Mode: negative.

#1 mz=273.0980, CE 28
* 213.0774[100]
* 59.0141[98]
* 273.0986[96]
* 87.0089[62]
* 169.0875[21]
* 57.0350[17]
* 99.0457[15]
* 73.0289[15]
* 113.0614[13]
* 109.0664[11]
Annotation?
The ion is C12H17O7-. Confidence 0.99. It comes off at 247 s.
Fragment ions: 57.0350 = C3H5O-; 59.0141 = C2H3O2-; 73.0289 = C3H5O2-; 87.0089 = C3H3O3- loss of C9H14O4; 99.0457 = C5H7O2- loss of C7H10O5; 109.0664 = C7H9O- loss of C5H8O6; 113.0614 = C6H9O2- loss of C6H8O5; 169.0875 = C9H13O3- loss of C3H4O4; 213.0774 = C10H13O5- loss of C2H4O2; 273.0986 = precursor

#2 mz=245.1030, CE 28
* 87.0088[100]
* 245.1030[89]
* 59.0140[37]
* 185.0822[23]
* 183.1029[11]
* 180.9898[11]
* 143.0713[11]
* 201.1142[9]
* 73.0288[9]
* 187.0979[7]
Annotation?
The ion is C11H17O6-. Confidence 1.00. It comes off at 247 s.
Fragment ions: 59.0140 = C2H3O2- loss of C9H14O4; 73.0288 = C3H5O2- loss of C8H12O4; 87.0088 = C3H3O3- loss of C8H14O3; 143.0713 = C7H11O3- loss of C4H6O3; 183.1029 = C10H15O3- loss of CH2O3; 185.0822 = C9H13O4- loss of C2H4O2; 187.0979 = C9H15O4- loss of C2H2O2; 201.1142 = C10H17O4- loss of CO2; 245.1030 = precursor

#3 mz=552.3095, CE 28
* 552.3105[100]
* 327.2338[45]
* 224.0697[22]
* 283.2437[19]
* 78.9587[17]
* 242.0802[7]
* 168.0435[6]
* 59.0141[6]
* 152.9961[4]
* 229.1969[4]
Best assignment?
The ion is C29H47NO7P-. Likely class: Glycerophospholipids. Confidence 0.97. It comes off at 249 s.
Fragment ions: 59.0141 = C2H3O2-; 78.9587 = O3P-; 152.9961 = C3H6O5P-; 168.0435 = C4H11NO4P-; 224.0697 = C7H15NO5P-; 229.1969 = C17H25-; 242.0802 = C7H17NO6P-; 283.2437 = C21H31-; 327.2338 = C22H31O2-; 552.3105 = precursor

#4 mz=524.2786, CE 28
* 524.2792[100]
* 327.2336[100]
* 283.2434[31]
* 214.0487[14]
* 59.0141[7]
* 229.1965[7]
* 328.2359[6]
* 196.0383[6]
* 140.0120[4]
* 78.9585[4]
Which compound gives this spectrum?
LPE 22:6, C27H44NO7P, [M-H]-; lysophosphatidylethanolamine by its class-specific fragments. Double-bond position and branching are not determined. It comes off at 249 s.
Fragment ions: 59.0141 = C2H3O2-; 140.0120 = C2H7NO4P-; 196.0383 = C5H11NO5P-; 214.0487 = C5H13NO6P-; 229.1965 = C17H25-; 283.2434 = C21H31-; 327.2336 = C22H31O2- loss of C5H12NO5P; 524.2792 = precursor

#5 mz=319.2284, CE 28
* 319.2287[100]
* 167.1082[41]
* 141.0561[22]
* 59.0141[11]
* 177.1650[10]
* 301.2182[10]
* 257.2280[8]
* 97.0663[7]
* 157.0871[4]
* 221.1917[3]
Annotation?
The ion is C20H31O3-. Likely class: Fatty Acyls. Confidence 1.00. It comes off at 250 s.
Fragment ions: 59.0141 = C2H3O2-; 97.0663 = C6H9O-; 141.0561 = C7H9O3- loss of C13H22; 157.0871 = C8H13O3- loss of C12H18; 167.1082 = C10H15O2- loss of C10H16O; 177.1650 = C13H21- loss of C7H10O3; 221.1917 = C15H25O- loss of C5H6O2; 257.2280 = C19H29- loss of CH2O3; 301.2182 = C20H29O2- loss of H2O; 319.2287 = precursor

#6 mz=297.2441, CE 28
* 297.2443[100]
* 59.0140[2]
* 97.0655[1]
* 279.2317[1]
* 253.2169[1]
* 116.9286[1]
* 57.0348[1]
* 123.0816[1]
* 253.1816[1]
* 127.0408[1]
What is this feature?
The ion is C18H33O3-. Confidence 0.97. It comes off at 250 s.
Fragment ions: 57.0348 = C3H5O-; 59.0140 = C2H3O2-; 97.0655 = C6H9O-; 123.0816 = C8H11O- loss of C10H22O2; 127.0408 = C6H7O3- loss of C12H26; 253.1816 = C15H25O3- loss of C3H8; 253.2169 = C16H29O2- loss of C2H4O; 297.2443 = precursor

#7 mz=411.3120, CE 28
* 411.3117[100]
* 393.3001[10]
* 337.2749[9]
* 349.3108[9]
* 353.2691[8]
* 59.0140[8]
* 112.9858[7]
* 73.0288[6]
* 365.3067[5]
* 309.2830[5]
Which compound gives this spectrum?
The ion is C24H43O5-. Confidence 1.00. It comes off at 251 s.
Fragment ions: 59.0140 = C2H3O2-; 73.0288 = C3H5O2-; 337.2749 = C21H37O3- loss of C3H6O2; 349.3108 = C23H41O2- loss of CH2O3; 353.2691 = C21H37O4- loss of C3H6O; 365.3067 = C23H41O3- loss of CH2O2; 393.3001 = C24H41O4- loss of H2O; 411.3117 = precursor

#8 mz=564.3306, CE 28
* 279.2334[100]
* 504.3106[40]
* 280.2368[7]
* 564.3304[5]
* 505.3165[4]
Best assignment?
lysophosphatidylcholine; LPC 18:2; C26H50NO7P; [M+HCOO]-. The chain is known only by its carbons and double bonds. It comes off at 252 s.
Fragment ions: 279.2334 = C18H31O2-; 504.3106 = C25H47NO7P- loss of C2H4O2; 564.3304 = precursor

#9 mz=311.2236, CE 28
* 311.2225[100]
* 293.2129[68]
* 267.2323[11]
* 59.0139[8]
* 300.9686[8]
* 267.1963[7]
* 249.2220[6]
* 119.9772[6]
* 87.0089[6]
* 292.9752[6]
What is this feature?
Ion C18H31O4-, likely [M-H]- of C18H32O4; structure open. Likely class: Fatty Acyls. Confidence 0.94. It comes off at 253 s.
Fragment ions: 59.0139 = C2H3O2-; 87.0089 = C3H3O3-; 249.2220 = C17H29O- loss of CH2O3; 267.1963 = C16H27O3- loss of C2H4O; 267.2323 = C17H31O2- loss of CO2; 293.2129 = C18H29O3- loss of H2O; 311.2225 = precursor

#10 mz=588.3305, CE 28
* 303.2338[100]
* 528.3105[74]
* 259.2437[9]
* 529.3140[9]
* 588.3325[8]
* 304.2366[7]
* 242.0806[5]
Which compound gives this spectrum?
[M+HCOO]- of LPC 20:4, C28H50NO7P (rule-based lipid annotation). Double-bond position and branching are not determined. It comes off at 254 s.
Fragment ions: 242.0806 = C7H17NO6P-; 259.2437 = C19H31-; 303.2338 = C20H31O2-; 528.3105 = C27H47NO7P- loss of C2H4O2; 588.3325 = precursor

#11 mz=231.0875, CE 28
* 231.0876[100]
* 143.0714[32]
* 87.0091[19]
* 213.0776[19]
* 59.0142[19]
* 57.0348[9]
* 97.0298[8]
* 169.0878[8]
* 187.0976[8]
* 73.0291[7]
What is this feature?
The ion is C10H15O6-. Confidence 1.00. It comes off at 255 s.
Fragment ions: 57.0348 = C3H5O- loss of C7H10O5; 59.0142 = C2H3O2- loss of C8H12O4; 73.0291 = C3H5O2- loss of C7H10O4; 87.0091 = C3H3O3- loss of C7H12O3; 97.0298 = C5H5O2- loss of C5H10O4; 143.0714 = C7H11O3- loss of C3H4O3; 169.0878 = C9H13O3- loss of CH2O3; 187.0976 = C9H15O4- loss of CO2; 213.0776 = C10H13O5- loss of H2O; 231.0876 = precursor

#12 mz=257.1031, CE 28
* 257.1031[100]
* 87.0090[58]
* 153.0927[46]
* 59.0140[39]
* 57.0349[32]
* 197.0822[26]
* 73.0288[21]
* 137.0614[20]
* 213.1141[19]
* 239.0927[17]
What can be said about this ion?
The ion is C12H17O6-. Confidence 0.99. It comes off at 257 s.
Fragment ions: 57.0349 = C3H5O-; 59.0140 = C2H3O2- loss of C10H14O4; 73.0288 = C3H5O2- loss of C9H12O4; 87.0090 = C3H3O3- loss of C9H14O3; 137.0614 = C8H9O2- loss of C4H8O4; 153.0927 = C9H13O2- loss of C3H4O4; 197.0822 = C10H13O4- loss of C2H4O2; 213.1141 = C11H17O4- loss of CO2; 239.0927 = C12H15O5- loss of H2O; 257.1031 = precursor

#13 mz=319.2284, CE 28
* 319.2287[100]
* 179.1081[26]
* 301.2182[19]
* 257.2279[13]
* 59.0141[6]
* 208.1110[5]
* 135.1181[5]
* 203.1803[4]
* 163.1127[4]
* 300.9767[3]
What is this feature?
C20H32O3, seen as [M-H]-: FA 20:4;O. Compound class: fatty acid. It comes off at 257 s.
Fragment ions: 59.0141 = C2H3O2-; 135.1181 = C10H15- loss of C10H16O3; 163.1127 = C11H15O- loss of C9H16O2; 179.1081 = C11H15O2- loss of C9H16O; 203.1803 = C15H23- loss of C5H8O3; 208.1110 = C12H16O3-•; 257.2279 = C19H29- loss of CH2O3; 301.2182 = C20H29O2- loss of H2O; 319.2287 = precursor

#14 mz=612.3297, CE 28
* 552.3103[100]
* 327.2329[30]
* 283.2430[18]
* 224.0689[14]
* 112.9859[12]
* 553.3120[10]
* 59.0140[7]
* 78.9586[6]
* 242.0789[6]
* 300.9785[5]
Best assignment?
Lipid: LPC 22:6 (C30H50NO7P, [M+HCOO]-). Double-bond position and branching are not determined. It comes off at 258 s.
Fragment ions: 59.0140 = C2H3O2-; 78.9586 = O3P-; 224.0689 = C7H15NO5P-; 283.2430 = C21H31-; 327.2329 = C22H31O2-; 552.3103 = C29H47NO7P- loss of C2H4O2

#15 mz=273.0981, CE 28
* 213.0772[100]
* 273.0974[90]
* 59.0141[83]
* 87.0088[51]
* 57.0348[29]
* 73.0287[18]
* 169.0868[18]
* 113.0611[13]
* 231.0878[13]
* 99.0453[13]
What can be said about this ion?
The ion is C12H17O7-. Confidence 0.99. It comes off at 258 s.
Fragment ions: 57.0348 = C3H5O-; 59.0141 = C2H3O2-; 73.0287 = C3H5O2-; 87.0088 = C3H3O3- loss of C9H14O4; 99.0453 = C5H7O2- loss of C7H10O5; 113.0611 = C6H9O2- loss of C6H8O5; 169.0868 = C9H13O3- loss of C3H4O4; 213.0772 = C10H13O5- loss of C2H4O2; 231.0878 = C10H15O6- loss of C2H2O; 273.0974 = precursor

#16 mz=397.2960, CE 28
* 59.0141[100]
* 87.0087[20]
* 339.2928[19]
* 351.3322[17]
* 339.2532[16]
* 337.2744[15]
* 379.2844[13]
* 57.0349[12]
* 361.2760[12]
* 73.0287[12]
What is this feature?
The ion is C23H41O5-. Confidence 0.99. It comes off at 258 s.
Fragment ions: 57.0349 = C3H5O-; 59.0141 = C2H3O2-; 73.0287 = C3H5O2-; 87.0087 = C3H3O3-; 337.2744 = C21H37O3- loss of C2H4O2; 361.2760 = C23H37O3- loss of 2 H2O; 379.2844 = C23H39O4- loss of H2O

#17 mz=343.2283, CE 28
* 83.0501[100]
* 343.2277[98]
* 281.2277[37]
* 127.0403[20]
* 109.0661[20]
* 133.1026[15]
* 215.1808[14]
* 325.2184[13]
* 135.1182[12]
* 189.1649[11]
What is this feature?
The ion is C22H31O3-. Confidence 1.00. It comes off at 258 s.
Fragment ions: 83.0501 = C5H7O-; 109.0661 = C7H9O-; 127.0403 = C6H7O3-; 133.1026 = C10H13-; 135.1182 = C10H15-; 189.1649 = C14H21- loss of C8H10O3; 215.1808 = C16H23- loss of C6H8O3; 281.2277 = C21H29- loss of CH2O3; 325.2184 = C22H29O2- loss of H2O; 343.2277 = precursor

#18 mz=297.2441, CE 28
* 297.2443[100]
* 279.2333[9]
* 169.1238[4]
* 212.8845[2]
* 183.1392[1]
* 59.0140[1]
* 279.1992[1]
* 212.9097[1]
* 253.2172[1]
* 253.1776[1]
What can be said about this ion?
The ion is C18H33O3-. Likely class: Fatty Acyls. Confidence 1.00. It comes off at 259 s.
Fragment ions: 59.0140 = C2H3O2-; 169.1238 = C10H17O2- loss of C8H16O; 183.1392 = C11H19O2- loss of C7H14O; 253.2172 = C16H29O2- loss of C2H4O; 279.2333 = C18H31O2- loss of H2O; 297.2443 = precursor

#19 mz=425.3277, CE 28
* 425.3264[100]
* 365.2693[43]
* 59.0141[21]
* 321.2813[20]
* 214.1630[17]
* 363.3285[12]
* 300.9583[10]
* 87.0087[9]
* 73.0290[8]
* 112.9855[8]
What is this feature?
Ion formula probably C25H45O5-. Confidence 0.89. It comes off at 259 s.
Fragment ions: 59.0141 = C2H3O2-; 73.0290 = C3H5O2-; 87.0087 = C3H3O3-; 321.2813 = C21H37O2- loss of C4H8O3; 363.3285 = C24H43O2- loss of CH2O3; 365.2693 = C22H37O4- loss of C3H8O; 425.3264 = precursor

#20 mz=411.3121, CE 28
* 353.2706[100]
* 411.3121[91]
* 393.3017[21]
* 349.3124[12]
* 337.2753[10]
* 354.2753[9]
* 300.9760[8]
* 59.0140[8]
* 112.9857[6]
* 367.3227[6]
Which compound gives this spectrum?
The ion is C24H43O5-. Confidence 1.00. It comes off at 260 s.
Fragment ions: 59.0140 = C2H3O2-; 337.2753 = C21H37O3- loss of C3H6O2; 349.3124 = C23H41O2- loss of CH2O3; 353.2706 = C21H37O4- loss of C3H6O; 367.3227 = C23H43O3- loss of CO2; 393.3017 = C24H41O4- loss of H2O; 411.3121 = precursor

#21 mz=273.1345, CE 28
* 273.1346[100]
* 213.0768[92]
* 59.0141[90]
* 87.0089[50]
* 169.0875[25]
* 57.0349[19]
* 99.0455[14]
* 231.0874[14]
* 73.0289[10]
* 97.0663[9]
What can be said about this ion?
The ion is C13H21O6-. Confidence 1.00. It comes off at 260 s.
Fragment ions: 57.0349 = C3H5O-; 59.0141 = C2H3O2-; 73.0289 = C3H5O2-; 87.0089 = C3H3O3- loss of C10H18O3; 97.0663 = C6H9O- loss of C7H12O5; 99.0455 = C5H7O2- loss of C8H14O4; 169.0875 = C9H13O3- loss of C4H8O3; 213.0768 = C10H13O5- loss of C3H8O; 231.0874 = C10H15O6- loss of C3H6; 273.1346 = precursor

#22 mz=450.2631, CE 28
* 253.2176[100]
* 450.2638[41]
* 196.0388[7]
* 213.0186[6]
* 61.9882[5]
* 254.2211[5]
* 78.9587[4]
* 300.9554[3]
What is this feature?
[M-H]- of LPE 16:1, C21H42NO7P (rule-based lipid annotation). It comes off at 261 s.
Fragment ions: 196.0388 = C5H11NO5P-; 253.2176 = C16H29O2- loss of C5H12NO5P; 450.2638 = precursor

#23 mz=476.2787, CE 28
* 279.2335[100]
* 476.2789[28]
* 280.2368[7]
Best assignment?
lysophosphatidylethanolamine; LPE 18:2; C23H44NO7P; [M-H]-. The chain is known only by its carbons and double bonds. It comes off at 261 s.
Fragment ions: 279.2335 = C18H31O2- loss of C5H12NO5P; 476.2789 = precursor

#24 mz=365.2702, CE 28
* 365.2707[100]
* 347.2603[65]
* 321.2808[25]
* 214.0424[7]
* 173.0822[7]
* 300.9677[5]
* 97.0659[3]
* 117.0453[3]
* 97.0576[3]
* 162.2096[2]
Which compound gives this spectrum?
The ion is C22H37O4-. Likely class: Fatty Acyls. Confidence 1.00. It comes off at 261 s.
Fragment ions: 97.0659 = C6H9O-; 173.0822 = C8H13O4- loss of C14H24; 321.2808 = C21H37O2- loss of CO2; 347.2603 = C22H35O3- loss of H2O; 365.2707 = precursor

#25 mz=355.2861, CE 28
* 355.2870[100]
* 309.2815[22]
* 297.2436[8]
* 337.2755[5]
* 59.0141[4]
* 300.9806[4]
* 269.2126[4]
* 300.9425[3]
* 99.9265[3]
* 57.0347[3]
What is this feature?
The ion is C21H39O4-. Confidence 1.00. It comes off at 262 s.
Fragment ions: 57.0347 = C3H5O-; 59.0141 = C2H3O2-; 269.2126 = C16H29O3- loss of C5H10O; 297.2436 = C18H33O3- loss of C3H6O; 309.2815 = C20H37O2- loss of CH2O2; 337.2755 = C21H37O3- loss of H2O; 355.2870 = precursor

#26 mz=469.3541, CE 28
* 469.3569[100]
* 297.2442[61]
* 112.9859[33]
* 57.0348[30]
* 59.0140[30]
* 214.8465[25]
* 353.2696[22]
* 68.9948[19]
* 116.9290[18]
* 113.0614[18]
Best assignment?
Ion C27H49O6-, likely [M-H]- of C27H50O6; structure open. Confidence 0.92. It comes off at 263 s.
Fragment ions: 57.0348 = C3H5O-; 59.0140 = C2H3O2-; 113.0614 = C6H9O2-; 297.2442 = C18H33O3- loss of C9H16O3; 353.2696 = C21H37O4- loss of C6H12O2; 469.3569 = precursor

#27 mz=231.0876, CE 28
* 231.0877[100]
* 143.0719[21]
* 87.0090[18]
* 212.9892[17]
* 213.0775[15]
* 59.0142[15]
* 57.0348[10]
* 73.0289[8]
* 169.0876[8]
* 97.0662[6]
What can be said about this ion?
The ion is C10H15O6-. Confidence 1.00. It comes off at 263 s.
Fragment ions: 57.0348 = C3H5O- loss of C7H10O5; 59.0142 = C2H3O2- loss of C8H12O4; 73.0289 = C3H5O2- loss of C7H10O4; 87.0090 = C3H3O3- loss of C7H12O3; 97.0662 = C6H9O- loss of C4H6O5; 143.0719 = C7H11O3- loss of C3H4O3; 169.0876 = C9H13O3- loss of CH2O3; 213.0775 = C10H13O5- loss of H2O; 231.0877 = precursor

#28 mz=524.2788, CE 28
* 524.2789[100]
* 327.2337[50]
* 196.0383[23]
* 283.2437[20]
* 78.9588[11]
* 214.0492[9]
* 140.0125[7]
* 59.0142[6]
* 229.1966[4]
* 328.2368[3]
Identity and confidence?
Lipid: LPE 22:6 (C27H44NO7P, [M-H]-). Double-bond position and branching are not determined. It comes off at 266 s.
Fragment ions: 59.0142 = C2H3O2-; 78.9588 = O3P-; 140.0125 = C2H7NO4P-; 196.0383 = C5H11NO5P-; 214.0492 = C5H13NO6P-; 229.1966 = C17H25-; 283.2437 = C21H31-; 327.2337 = C22H31O2- loss of C5H12NO5P; 524.2789 = precursor

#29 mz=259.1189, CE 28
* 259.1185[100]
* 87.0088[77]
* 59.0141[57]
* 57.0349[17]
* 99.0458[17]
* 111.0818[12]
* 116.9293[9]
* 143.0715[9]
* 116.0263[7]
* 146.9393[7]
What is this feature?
The ion is C12H19O6-. Confidence 1.00. It comes off at 266 s.
Fragment ions: 57.0349 = C3H5O-; 59.0141 = C2H3O2-; 87.0088 = C3H3O3- loss of C9H16O3; 99.0458 = C5H7O2- loss of C7H12O4; 111.0818 = C7H11O- loss of C5H8O5; 143.0715 = C7H11O3- loss of C5H8O3; 259.1185 = precursor

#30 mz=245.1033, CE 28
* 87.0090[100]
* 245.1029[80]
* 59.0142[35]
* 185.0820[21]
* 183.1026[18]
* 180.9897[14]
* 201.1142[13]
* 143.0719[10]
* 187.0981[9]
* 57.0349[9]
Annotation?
The ion is C11H17O6-. Confidence 1.00. It comes off at 266 s.
Fragment ions: 57.0349 = C3H5O- loss of C8H12O5; 59.0142 = C2H3O2- loss of C9H14O4; 87.0090 = C3H3O3- loss of C8H14O3; 143.0719 = C7H11O3- loss of C4H6O3; 183.1026 = C10H15O3- loss of CH2O3; 185.0820 = C9H13O4- loss of C2H4O2; 187.0981 = C9H15O4- loss of C2H2O2; 201.1142 = C10H17O4- loss of CO2; 245.1029 = precursor

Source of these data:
Sample origin: Mus musculus
Acquired on: Thermo Q Exactive HF hybrid Orbitrap
Preparation in this study: Liver homogenised in PBS, SPLASH internal standards, Bligh-Dyer extraction, resuspended in methanol:chloroform 9:1; Vanquish UHPLC with Q Exactive HF, data-dependent acquisition, positive and negative ESI.
Medium: standard chow diet
Material: liver
Dataset: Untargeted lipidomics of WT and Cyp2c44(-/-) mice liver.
